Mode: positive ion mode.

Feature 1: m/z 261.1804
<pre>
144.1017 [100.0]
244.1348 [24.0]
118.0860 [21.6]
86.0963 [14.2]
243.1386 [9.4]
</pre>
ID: The ion is C12H25N2O4+. Retention 1.5 min.
Peaks: 86.0963 C5H12N+; 118.0860 C5H12NO2+; 144.1017 C7H14NO2+

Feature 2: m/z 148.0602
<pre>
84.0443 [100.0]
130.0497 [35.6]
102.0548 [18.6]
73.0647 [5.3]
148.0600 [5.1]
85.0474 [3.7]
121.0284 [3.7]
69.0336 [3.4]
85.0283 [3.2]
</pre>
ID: Neutral formula C5H9NO4 ([M+H]+); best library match glutamic acid, SMILES NC(CCC(=O)O)C(=O)O. Retention 1.5 min.
Peaks: 84.0443 C4H6NO+ (CH2O2 + H2O lost); 85.0283 C4H5O2+ (CH5NO2 lost); 102.0548 C4H8NO2+ (CH2O2 lost); 130.0497 C5H8NO3+ (H2O lost); 148.0600 C5H10NO4+ (precursor)

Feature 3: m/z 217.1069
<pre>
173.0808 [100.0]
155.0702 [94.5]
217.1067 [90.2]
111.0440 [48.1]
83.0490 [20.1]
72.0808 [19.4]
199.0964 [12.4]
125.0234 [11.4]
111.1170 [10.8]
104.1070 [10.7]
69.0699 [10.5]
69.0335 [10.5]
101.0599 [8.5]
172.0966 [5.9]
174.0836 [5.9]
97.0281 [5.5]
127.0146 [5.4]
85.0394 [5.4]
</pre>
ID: The ion is C10H17O5+. Retention 1.5 min.
Peaks: 69.0335 C4H5O+; 69.0699 C5H9+; 83.0490 C5H7O+; 97.0281 C5H5O2+; 101.0599 C5H9O2+; 111.0440 C6H7O2+; 111.1170 C8H15+; 155.0702 C8H11O3+ (C2H6O2 lost); 173.0808 C8H13O4+ (C2H4O lost); 199.0964 C10H15O4+ (H2O lost); 217.1067 C10H17O5+ (precursor)

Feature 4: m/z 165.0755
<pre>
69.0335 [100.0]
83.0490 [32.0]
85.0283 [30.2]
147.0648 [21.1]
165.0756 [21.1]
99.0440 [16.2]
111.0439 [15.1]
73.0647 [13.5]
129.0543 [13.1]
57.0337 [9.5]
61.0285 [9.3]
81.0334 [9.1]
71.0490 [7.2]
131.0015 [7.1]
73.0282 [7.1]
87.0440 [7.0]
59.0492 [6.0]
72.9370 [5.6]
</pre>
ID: The ion is C6H13O5+. Class: Organooxygen compounds. Retention 1.6 min.
Peaks: 57.0337 C3H5O+; 59.0492 C3H7O+; 61.0285 C2H5O2+; 69.0335 C4H5O+ (C2H8O4 lost); 71.0490 C4H7O+ (C2H6O4 lost); 73.0282 C3H5O2+ (C3H8O3 lost); 73.0647 C4H9O+ (C2H4O4 lost); 81.0334 C5H5O+ (CH8O4 lost); 83.0490 C5H7O+ (CH6O4 lost); 85.0283 C4H5O2+ (C2H8O3 lost); 87.0440 C4H7O2+ (C2H6O3 lost); 99.0440 C5H7O2+ (CH6O3 lost); 111.0439 C6H7O2+ (3 H2O lost); 129.0543 C6H9O3+ (2 H2O lost); 147.0648 C6H11O4+ (H2O lost); 165.0756 C6H13O5+ (precursor)
Chance of each structure: Mannitol, OCC(O)C(O)C(O)C(O)CO as [M+H-H2O]+ 0.30; 1,5-anhydro-glucitol, OCC1OCC(O)C(O)C1O as [M+H]+ 0.08; 2-(hydroxymethyl)pentane-1,2,3,4,5-pentol, OCC(O)C(O)C(O)(CO)CO as [M+H-H2O]+ 0.04; OCC(O)C(O)C(O)CC(O)O as [M+H-H2O]+ (in silico) 0.03; other 0.55

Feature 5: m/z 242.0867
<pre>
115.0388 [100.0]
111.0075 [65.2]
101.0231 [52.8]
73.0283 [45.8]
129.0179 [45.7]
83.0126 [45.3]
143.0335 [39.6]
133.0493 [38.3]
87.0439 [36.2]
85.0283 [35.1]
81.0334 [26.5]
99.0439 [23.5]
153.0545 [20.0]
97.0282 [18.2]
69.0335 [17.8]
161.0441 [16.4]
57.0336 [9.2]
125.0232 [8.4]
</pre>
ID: Ion C7H16NO8+, likely [M+NH4]+ of C7H12O8; structure open. Retention 1.6 min.
Peaks: 57.0336 C3H5O+; 69.0335 C4H5O+; 73.0283 C3H5O2+; 81.0334 C5H5O+; 83.0126 C4H3O2+; 85.0283 C4H5O2+; 87.0439 C4H7O2+; 97.0282 C5H5O2+; 99.0439 C5H7O2+; 101.0231 C4H5O3+; 111.0075 C5H3O3+; 115.0388 C5H7O3+; 125.0232 C6H5O3+; 129.0179 C5H5O4+; 133.0493 C5H9O4+; 143.0335 C6H7O4+ (CH9NO4 lost); 161.0441 C6H9O5+ (CH7NO3 lost)

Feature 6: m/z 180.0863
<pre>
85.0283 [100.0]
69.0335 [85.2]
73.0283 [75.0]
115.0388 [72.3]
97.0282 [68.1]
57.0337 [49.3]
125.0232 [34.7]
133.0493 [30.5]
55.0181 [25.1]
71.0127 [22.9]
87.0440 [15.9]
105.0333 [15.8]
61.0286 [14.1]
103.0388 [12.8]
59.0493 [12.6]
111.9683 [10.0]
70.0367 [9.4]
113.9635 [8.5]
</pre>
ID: The ion is C6H14NO5+. Retention 1.6 min.
Peaks: 55.0181 C3H3O+; 57.0337 C3H5O+; 59.0493 C3H7O+; 61.0286 C2H5O2+; 69.0335 C4H5O+; 71.0127 C3H3O2+; 73.0283 C3H5O2+; 85.0283 C4H5O2+ (C2H9NO3 lost); 87.0440 C4H7O2+ (C2H7NO3 lost); 97.0282 C5H5O2+ (CH9NO3 lost); 103.0388 C4H7O3+ (C2H7NO2 lost); 115.0388 C5H7O3+ (CH7NO2 lost); 133.0493 C5H9O4+ (CH5NO lost)

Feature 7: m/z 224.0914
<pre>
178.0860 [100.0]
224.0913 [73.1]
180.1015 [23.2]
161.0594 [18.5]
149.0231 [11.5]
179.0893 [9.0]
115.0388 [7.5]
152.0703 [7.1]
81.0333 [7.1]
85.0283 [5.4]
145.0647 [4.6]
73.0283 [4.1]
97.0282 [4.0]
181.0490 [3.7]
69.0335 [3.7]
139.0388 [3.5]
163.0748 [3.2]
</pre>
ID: The ion is C11H14NO4+. Retention 1.6 min.
Peaks: 73.0283 C3H5O2+; 81.0333 C5H5O+; 85.0283 C4H5O2+; 97.0282 C5H5O2+; 115.0388 C5H7O3+; 145.0647 C10H9O+ (CH5NO3 lost); 149.0231 C8H5O3+ (C3H9NO lost); 152.0703 C8H10NO2+ (C3H4O2 lost); 161.0594 C10H9O2+ (CH5NO2 lost); 178.0860 C10H12NO2+ (CH2O2 lost); 180.1015 C10H14NO2+ (CO2 lost); 224.0913 C11H14NO4+ (precursor)

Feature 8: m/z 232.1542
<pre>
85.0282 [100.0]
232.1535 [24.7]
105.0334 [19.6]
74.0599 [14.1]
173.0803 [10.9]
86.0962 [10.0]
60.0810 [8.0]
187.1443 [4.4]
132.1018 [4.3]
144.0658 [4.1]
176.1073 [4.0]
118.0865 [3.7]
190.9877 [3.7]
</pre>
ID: acylcarnitine; CAR 4:0; C11H21NO4; [M+H]+. Retention 1.6 min.
Peaks: 60.0810 C3H10N+; 74.0599 C3H8NO+; 85.0282 C4H5O2+; 86.0962 C5H12N+; 105.0334 C7H5O+; 132.1018 C6H14NO2+; 144.0658 C6H10NO3+ (C5H12O lost); 173.0803 C8H13O4+ (C3H9N lost); 232.1535 C11H22NO4+ (precursor)

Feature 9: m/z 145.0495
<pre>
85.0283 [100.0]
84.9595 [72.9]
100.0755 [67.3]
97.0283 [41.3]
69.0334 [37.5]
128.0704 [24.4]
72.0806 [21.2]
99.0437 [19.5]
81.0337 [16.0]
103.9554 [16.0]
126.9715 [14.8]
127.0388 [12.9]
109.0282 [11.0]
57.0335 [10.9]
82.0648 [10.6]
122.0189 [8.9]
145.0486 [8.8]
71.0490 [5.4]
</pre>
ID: The ion is C6H9O4+. Retention 1.6 min.
Peaks: 57.0335 C3H5O+ (C3H4O3 lost); 69.0334 C4H5O+ (C2H4O3 lost); 71.0490 C4H7O+ (C2H2O3 lost); 81.0337 C5H5O+ (CH2O2 + H2O lost); 85.0283 C4H5O2+ (C2H4O2 lost); 97.0283 C5H5O2+ (CH4O2 lost); 99.0437 C5H7O2+ (CH2O2 lost); 109.0282 C6H5O2+ (2 H2O lost); 127.0388 C6H7O3+ (H2O lost); 145.0486 C6H9O4+ (precursor)

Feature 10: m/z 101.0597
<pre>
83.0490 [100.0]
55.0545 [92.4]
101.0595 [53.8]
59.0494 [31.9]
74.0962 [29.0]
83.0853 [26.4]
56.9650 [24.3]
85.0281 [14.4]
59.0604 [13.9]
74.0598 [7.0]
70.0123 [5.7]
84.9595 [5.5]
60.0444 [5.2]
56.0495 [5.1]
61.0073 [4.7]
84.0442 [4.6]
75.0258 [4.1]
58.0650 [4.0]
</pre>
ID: Ion C5H9O2+, likely [M+H]+ of C5H8O2; structure open. Retention 1.7 min.
Peaks: 55.0545 C4H7+ (CH2O2 lost); 59.0494 C3H7O+ (C2H2O lost); 83.0490 C5H7O+ (H2O lost); 85.0281 C4H5O2+ (CH4 lost); 101.0595 C5H9O2+ (precursor)
Chance of each structure for C5H8O2 [M+H]+: Acetylacetone, CC(=O)CC(C)=O 0.25; 4-Oxopentanal, CC(=O)CCC=O 0.11; Glutaraldehyde, O=CCCCC=O 0.07; 5-valerolactone, O=C1CCCCO1 0.06; other 0.51

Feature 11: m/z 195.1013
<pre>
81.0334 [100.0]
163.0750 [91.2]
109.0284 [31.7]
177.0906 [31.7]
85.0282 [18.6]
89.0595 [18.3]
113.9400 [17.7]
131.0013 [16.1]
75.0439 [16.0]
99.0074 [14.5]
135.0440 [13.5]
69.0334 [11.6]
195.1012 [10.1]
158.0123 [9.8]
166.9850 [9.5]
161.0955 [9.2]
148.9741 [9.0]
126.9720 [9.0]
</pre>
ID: The ion is C11H15O3+. Retention 1.7 min.
Peaks: 69.0334 C4H5O+; 75.0439 C3H7O2+; 81.0334 C5H5O+; 85.0282 C4H5O2+; 99.0074 C4H3O3+ (C7H12 lost); 109.0284 C6H5O2+ (C5H10O lost); 135.0440 C8H7O2+ (C3H8O lost); 163.0750 C10H11O2+ (CH4O lost); 177.0906 C11H13O2+ (H2O lost); 195.1012 C11H15O3+ (precursor)

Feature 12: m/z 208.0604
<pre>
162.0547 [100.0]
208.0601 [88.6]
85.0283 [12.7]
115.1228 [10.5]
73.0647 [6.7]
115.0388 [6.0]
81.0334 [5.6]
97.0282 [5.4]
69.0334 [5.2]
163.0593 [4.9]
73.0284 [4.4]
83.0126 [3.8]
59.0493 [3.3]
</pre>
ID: The ion is C10H10NO4+. Retention 1.7 min.
Peaks: 69.0334 C4H5O+; 73.0284 C3H5O2+; 81.0334 C5H5O+; 85.0283 C4H5O2+; 97.0282 C5H5O2+; 115.0388 C5H7O3+ (C5H3NO lost); 162.0547 C9H8NO2+ (CH2O2 lost); 208.0601 C10H10NO4+ (precursor)

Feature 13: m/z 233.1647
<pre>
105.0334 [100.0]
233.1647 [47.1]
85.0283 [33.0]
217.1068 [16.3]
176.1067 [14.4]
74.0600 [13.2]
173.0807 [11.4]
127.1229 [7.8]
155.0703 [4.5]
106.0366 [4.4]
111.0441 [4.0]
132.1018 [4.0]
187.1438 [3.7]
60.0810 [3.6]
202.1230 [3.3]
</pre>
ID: Ion C14H21N2O+, likely [M+H]+ of C14H20N2O; structure open. Retention 1.7 min.
Peaks: 74.0600 C3H8NO+; 105.0334 C7H5O+; 127.1229 C7H15N2+; 176.1067 C11H14NO+ (C3H7N lost); 233.1647 C14H21N2O+ (precursor)

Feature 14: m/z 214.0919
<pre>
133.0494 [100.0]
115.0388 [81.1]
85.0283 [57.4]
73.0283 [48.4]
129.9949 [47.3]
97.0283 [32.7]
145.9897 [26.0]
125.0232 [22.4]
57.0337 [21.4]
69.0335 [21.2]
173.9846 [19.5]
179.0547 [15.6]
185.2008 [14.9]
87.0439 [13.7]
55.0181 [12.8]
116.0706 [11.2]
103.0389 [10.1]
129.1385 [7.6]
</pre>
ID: Ion C6H16NO7+, likely [M+NH4]+ of C6H12O7; structure open. Retention 1.7 min.
Peaks: 55.0181 C3H3O+; 57.0337 C3H5O+; 69.0335 C4H5O+; 73.0283 C3H5O2+; 85.0283 C4H5O2+; 87.0439 C4H7O2+; 97.0283 C5H5O2+; 103.0389 C4H7O3+; 115.0388 C5H7O3+ (CH9NO4 lost); 125.0232 C6H5O3+ (H11NO4 lost); 133.0494 C5H9O4+ (CH7NO3 lost); 179.0547 C6H11O6+ (H2O + NH3 lost)
Chance of each structure for C6H12O7 [M+NH4]+: Gluconic acid, O=C(O)C(O)C(O)C(O)C(O)CO 0.48; 1-(dioxiran-3-yl)pentane-1,2,3,4,5-pentol, OCC(O)C(O)C(O)C(O)C1OO1 0.07; 2,3,4,4,5-pentahydroxyhexanoic acid, CC(O)C(O)(O)C(O)C(O)C(=O)O 0.06; 2,3,4,4,6-pentahydroxyhexanoic acid, O=C(O)C(O)C(O)C(O)(O)CCO 0.06; other 0.33

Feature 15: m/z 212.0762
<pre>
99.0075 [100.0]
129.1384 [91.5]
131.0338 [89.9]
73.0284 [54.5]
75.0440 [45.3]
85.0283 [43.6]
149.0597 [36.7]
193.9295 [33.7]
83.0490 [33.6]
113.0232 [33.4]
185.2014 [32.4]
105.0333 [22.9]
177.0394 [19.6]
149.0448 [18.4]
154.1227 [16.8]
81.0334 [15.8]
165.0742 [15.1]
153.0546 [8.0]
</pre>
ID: The ion is C6H14NO7+. Retention 1.7 min.
Peaks: 73.0284 C3H5O2+; 75.0440 C3H7O2+; 81.0334 C5H5O+; 83.0490 C5H7O+; 85.0283 C4H5O2+; 99.0075 C4H3O3+; 113.0232 C5H5O3+ (CH9NO4 lost); 131.0338 C5H7O4+ (CH7NO3 lost); 149.0448 C5H9O5+ (CH5NO2 lost); 177.0394 C6H9O6+ (H2O + NH3 lost)
Chance of each structure for C6H10O7 [M+NH4]+: 2,3,4,5-tetrahydroxy-6-oxohexanoic acid, O=CC(O)C(O)C(O)C(O)C(=O)O 0.07; Glucuronic acid, O=C(O)C1OC(O)C(O)C(O)C1O 0.07; 5-Keto-D-gluconate, O=C(O)C(O)C(O)C(O)C(=O)CO 0.03; other 0.83

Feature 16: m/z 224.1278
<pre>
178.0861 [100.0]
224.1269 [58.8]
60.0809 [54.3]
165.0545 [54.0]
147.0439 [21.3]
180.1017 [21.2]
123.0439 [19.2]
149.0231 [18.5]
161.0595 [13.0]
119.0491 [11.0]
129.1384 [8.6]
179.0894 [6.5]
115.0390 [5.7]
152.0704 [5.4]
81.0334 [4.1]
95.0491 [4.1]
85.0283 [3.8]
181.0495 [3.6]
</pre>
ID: The ion is C12H18NO3+. Retention 1.7 min.
Peaks: 60.0809 C3H10N+; 81.0334 C5H5O+; 95.0491 C6H7O+; 115.0390 C5H7O3+; 119.0491 C8H7O+; 123.0439 C7H7O2+; 147.0439 C9H7O2+ (C3H11NO lost); 152.0704 C8H10NO2+ (C4H8O lost); 161.0595 C10H9O2+ (C2H9NO lost); 165.0545 C9H9O3+ (C3H9N lost); 178.0861 C10H12NO2+ (C2H6O lost); 180.1017 C10H14NO2+ (C2H4O lost); 224.1269 C12H18NO3+ (precursor)

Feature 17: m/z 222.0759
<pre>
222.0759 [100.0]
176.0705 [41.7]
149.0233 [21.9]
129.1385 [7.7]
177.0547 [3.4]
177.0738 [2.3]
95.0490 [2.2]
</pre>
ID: Ion C11H12NO4+, likely [M+H]+ of C11H11NO4; structure open. Retention 1.8 min.
Peaks: 95.0490 C6H7O+; 149.0233 C8H5O3+ (C3H7NO lost); 176.0705 C10H10NO2+ (CH2O2 lost); 177.0547 C10H9O3+ (CH3NO lost); 222.0759 C11H12NO4+ (precursor)

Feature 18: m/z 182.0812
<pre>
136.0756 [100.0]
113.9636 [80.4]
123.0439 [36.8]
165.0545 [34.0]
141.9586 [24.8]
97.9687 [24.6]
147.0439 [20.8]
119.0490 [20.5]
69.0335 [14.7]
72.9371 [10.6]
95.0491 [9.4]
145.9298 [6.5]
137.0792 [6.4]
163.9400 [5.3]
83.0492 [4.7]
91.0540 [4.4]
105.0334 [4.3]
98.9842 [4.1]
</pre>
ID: C9H11NO3, seen as [M+H]+; assigned to Tyrosine, NC(Cc1ccc(O)cc1)C(=O)O. Retention 1.8 min.
Peaks: 69.0335 C4H5O+; 83.0492 C5H7O+ (C4H5NO2 lost); 91.0540 C7H7+ benzyl/tropylium; 95.0491 C6H7O+ (*c1ccc(O)cc1); 105.0334 C7H5O+ (C2H7NO2 lost); 119.0490 C8H7O+ (CH5NO2 lost); 123.0439 C7H7O2+ (C2H5NO lost); 136.0756 C8H10NO+ tyrosine immonium; 147.0439 C9H7O2+ (H2O + NH3 lost); 165.0545 C9H9O3+ (NH3 lost)
Chance of each structure for C9H11NO3 [M+H]+: Tyrosine, NC(Cc1ccc(O)cc1)C(=O)O 0.91; other 0.09

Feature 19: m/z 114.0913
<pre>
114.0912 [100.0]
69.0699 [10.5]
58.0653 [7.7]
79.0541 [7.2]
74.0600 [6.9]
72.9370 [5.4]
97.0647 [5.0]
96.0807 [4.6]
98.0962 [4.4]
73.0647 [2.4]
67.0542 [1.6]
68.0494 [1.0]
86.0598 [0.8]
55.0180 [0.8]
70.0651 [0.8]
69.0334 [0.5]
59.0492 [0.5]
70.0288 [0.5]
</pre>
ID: The ion is C6H12NO+. Retention 1.8 min.
Peaks: 55.0180 C3H3O+ (C3H9N lost); 58.0653 C3H8N+ (C3H4O lost); 59.0492 C3H7O+ (C3H5N lost); 67.0542 C5H7+ (CH5NO lost); 68.0494 C4H6N+ (C2H6O lost); 69.0334 C4H5O+ (C2H7N lost); 69.0699 C5H9+ (CH3NO lost); 70.0288 C3H4NO+ (C3H8 lost); 70.0651 C4H8N+ (C2H4O lost); 73.0647 C4H9O+ (C2H3N lost); 74.0600 C3H8NO+ (C3H4 lost); 79.0541 C6H7+ (H2O + NH3 lost); 86.0598 C4H8NO+ (C2H4 lost); 96.0807 C6H10N+ (H2O lost); 97.0647 C6H9O+ (NH3 lost); 114.0912 C6H12NO+ (precursor)

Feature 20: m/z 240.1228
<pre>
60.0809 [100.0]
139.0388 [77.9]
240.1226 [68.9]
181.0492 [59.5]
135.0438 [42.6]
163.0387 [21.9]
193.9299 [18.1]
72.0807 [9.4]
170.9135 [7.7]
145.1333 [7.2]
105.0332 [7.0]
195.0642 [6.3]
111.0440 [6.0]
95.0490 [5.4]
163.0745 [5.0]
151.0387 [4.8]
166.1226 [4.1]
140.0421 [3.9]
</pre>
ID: The ion is C12H18NO4+. Retention 1.8 min.
Peaks: 60.0809 C3H10N+; 72.0807 C4H10N+; 95.0490 C6H7O+; 105.0332 C7H5O+; 111.0440 C6H7O2+; 135.0438 C8H7O2+; 139.0388 C7H7O3+; 151.0387 C8H7O3+ (C4H11NO lost); 163.0387 C9H7O3+ (C3H11NO lost); 163.0745 C10H11O2+ (C2H7NO2 lost); 166.1226 C10H16NO+ (C2H2O3 lost); 181.0492 C9H9O4+ (C3H9N lost); 195.0642 C10H11O4+ (C2H7N lost); 240.1226 C12H18NO4+ (precursor)
Chance of each structure for C12H17NO4 [M]+: 3-(3,4-dihydroxyphenyl)-2-(trimethylazaniumyl)propanoate, C[N+](C)(C)C(Cc1ccc(O)c(O)c1)C(=O)[O-] 0.40; other 0.60

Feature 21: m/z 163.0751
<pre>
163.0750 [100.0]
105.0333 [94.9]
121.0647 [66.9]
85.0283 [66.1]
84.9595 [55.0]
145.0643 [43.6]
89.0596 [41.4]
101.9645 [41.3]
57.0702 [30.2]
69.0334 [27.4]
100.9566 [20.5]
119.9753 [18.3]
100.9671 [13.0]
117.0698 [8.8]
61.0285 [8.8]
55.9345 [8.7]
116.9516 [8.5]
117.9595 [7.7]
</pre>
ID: The ion is C10H11O2+. Retention 1.9 min.
Peaks: 61.0285 C2H5O2+; 69.0334 C4H5O+ (C6H6O lost); 85.0283 C4H5O2+ (C6H6 lost); 105.0333 C7H5O+ (C3H6O lost); 117.0698 C9H9+ (CH2O2 lost); 121.0647 C8H9O+ (C2H2O lost); 145.0643 C10H9O+ (H2O lost); 163.0750 C10H11O2+ (precursor)

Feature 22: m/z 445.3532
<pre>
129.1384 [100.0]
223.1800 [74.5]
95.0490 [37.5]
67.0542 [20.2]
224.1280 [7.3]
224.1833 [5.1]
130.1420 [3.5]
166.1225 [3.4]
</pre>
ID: The ion is C26H45N4O2+. Retention 1.9 min.
Peaks: 67.0542 C5H7+; 95.0490 C6H7O+; 129.1384 C7H17N2+; 223.1800 C13H23N2O+

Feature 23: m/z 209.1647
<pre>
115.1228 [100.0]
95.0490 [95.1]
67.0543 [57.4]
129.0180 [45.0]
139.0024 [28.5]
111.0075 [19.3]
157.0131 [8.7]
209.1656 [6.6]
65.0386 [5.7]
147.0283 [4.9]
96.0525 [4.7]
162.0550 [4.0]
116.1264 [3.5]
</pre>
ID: Ion C12H21N2O+, likely [M+H]+ of C12H20N2O; structure open. Retention 1.9 min.
Peaks: 65.0386 C5H5+; 67.0543 C5H7+; 95.0490 C6H7O+; 115.1228 C6H15N2+ (C6H6O lost); 209.1656 C12H21N2O+ (precursor)
Chance of each structure for C12H20N2O [M+H]+: 1-(2,6-dimethylpiperazin-1-yl)hexa-2,4-dien-1-one, CC=CC=CC(=O)N1C(C)CNCC1C 0.14; 1-[(2R,5S)-2,5-dimethylpiperazin-1-yl]hexa-2,4-dien-1-one, CC=CC=CC(=O)N1CC(C)NCC1C 0.11; 1-(3,5-dimethylpiperazin-1-yl)hexa-2,4-dien-1-one, CC=CC=CC(=O)N1CC(C)NC(C)C1 0.04; other 0.71

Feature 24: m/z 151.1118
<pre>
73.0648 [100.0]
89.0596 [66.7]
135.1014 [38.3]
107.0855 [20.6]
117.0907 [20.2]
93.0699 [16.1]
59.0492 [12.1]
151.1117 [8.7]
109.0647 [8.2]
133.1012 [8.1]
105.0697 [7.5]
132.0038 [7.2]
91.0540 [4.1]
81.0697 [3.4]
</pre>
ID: The ion is C10H15O+. Retention 2.0 min.
Peaks: 59.0492 C3H7O+ (C7H8 lost); 73.0648 C4H9O+ (C6H6 lost); 91.0540 C7H7+ (C3H8O lost); 93.0699 C7H9+ (C3H6O lost); 105.0697 C8H9+ (C2H6O lost); 107.0855 C8H11+ (C2H4O lost); 109.0647 C7H9O+ (C3H6 lost); 133.1012 C10H13+ (H2O lost); 151.1117 C10H15O+ (precursor)

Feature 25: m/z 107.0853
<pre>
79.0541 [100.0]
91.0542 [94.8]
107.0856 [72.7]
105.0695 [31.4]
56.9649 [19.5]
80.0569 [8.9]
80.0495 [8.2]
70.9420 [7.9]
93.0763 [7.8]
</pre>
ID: The ion is C8H11+. Retention 2.0 min.
Peaks: 79.0541 C6H7+ (C2H4 lost); 91.0542 C7H7+ (CH4 lost); 107.0856 C8H11+ (precursor)
Chance of each structure for C8H12O [M+H-H2O]+: 2,5-dimethylcyclohexa-2,4-dien-1-ol, CC1=CC=C(C)C(O)C1 0.07; 1,5-dimethylcyclohexa-2,4-dien-1-ol, CC1=CC=CC(C)(O)C1 0.06; 1,4-dimethylcyclohexa-2,4-dien-1-ol, CC1=CCC(C)(O)C=C1 0.05; other 0.82

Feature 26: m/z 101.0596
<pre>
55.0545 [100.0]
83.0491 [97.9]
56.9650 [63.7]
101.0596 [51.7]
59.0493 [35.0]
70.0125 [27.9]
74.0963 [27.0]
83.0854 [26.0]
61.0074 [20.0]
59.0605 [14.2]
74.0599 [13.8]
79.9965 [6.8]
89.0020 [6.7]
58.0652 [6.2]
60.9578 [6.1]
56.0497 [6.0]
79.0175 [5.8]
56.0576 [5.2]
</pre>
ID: The ion is C5H9O2+. Possibly formed in the source. Retention 2.1 min.
Peaks: 55.0545 C4H7+ (CH2O2 lost); 59.0493 C3H7O+ (C2H2O lost); 83.0491 C5H7O+ (H2O lost); 101.0596 C5H9O2+ (precursor)

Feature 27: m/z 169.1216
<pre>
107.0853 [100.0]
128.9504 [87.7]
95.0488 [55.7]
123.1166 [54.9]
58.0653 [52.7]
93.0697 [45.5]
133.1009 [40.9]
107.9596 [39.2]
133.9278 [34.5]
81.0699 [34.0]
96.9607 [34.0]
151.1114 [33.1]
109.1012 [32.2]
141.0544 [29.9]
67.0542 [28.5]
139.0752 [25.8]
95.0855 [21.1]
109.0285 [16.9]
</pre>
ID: Ion C10H17O2+, likely [M+H]+ of C10H16O2; structure open. Retention 2.1 min.
Peaks: 67.0542 C5H7+; 81.0699 C6H9+ (C4H8O2 lost); 93.0697 C7H9+ (C3H8O2 lost); 95.0488 C6H7O+ (C4H10O lost); 95.0855 C7H11+ (C3H6O2 lost); 107.0853 C8H11+ (C2H6O2 lost); 109.1012 C8H13+ (C2H4O2 lost); 123.1166 C9H15+ (CH2O2 lost); 133.1009 C10H13+ (2 H2O lost); 139.0752 C8H11O2+ (C2H6 lost); 151.1114 C10H15O+ (H2O lost)

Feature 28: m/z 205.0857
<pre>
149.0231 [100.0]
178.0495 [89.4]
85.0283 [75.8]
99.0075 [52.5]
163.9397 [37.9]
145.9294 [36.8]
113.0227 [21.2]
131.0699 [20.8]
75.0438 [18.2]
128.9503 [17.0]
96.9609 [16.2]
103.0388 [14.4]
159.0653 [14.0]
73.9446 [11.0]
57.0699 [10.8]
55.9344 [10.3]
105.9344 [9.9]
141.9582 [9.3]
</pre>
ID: The ion is C12H13O3+. Retention 2.2 min.
Peaks: 57.0699 C4H9+; 75.0438 C3H7O2+; 85.0283 C4H5O2+; 99.0075 C4H3O3+; 103.0388 C4H7O3+; 113.0227 C5H5O3+ (C7H8 lost); 149.0231 C8H5O3+ (C4H8 lost)
Chance of each structure for C12H14O4 [M+H-H2O]+: Monobutyl phthalate, CCCCOC(=O)c1ccccc1C(=O)O 0.26; other 0.74

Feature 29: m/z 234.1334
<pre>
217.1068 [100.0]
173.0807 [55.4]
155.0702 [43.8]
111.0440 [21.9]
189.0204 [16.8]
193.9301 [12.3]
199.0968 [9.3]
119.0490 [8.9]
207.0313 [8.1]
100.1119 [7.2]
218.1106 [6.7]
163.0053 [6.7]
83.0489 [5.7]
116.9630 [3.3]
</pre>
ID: The ion is C10H20NO5+. Retention 2.4 min.
Peaks: 83.0489 C5H7O+; 111.0440 C6H7O2+; 119.0490 C8H7O+; 155.0702 C8H11O3+ (C2H9NO2 lost); 173.0807 C8H13O4+ (C2H7NO lost); 199.0968 C10H15O4+ (H2O + NH3 lost); 217.1068 C10H17O5+ (NH3 lost)

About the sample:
The study covers: Aspergillaceae sp., Meruliaceae sp.
Acquired on: Q Exactive Plus
Sample metadata: material: surface swab of wetted wood coupon (microbial growth); method: reverse phase LC-MS/MS, Q Exactive Plus; extract: ethanol swab extract
Data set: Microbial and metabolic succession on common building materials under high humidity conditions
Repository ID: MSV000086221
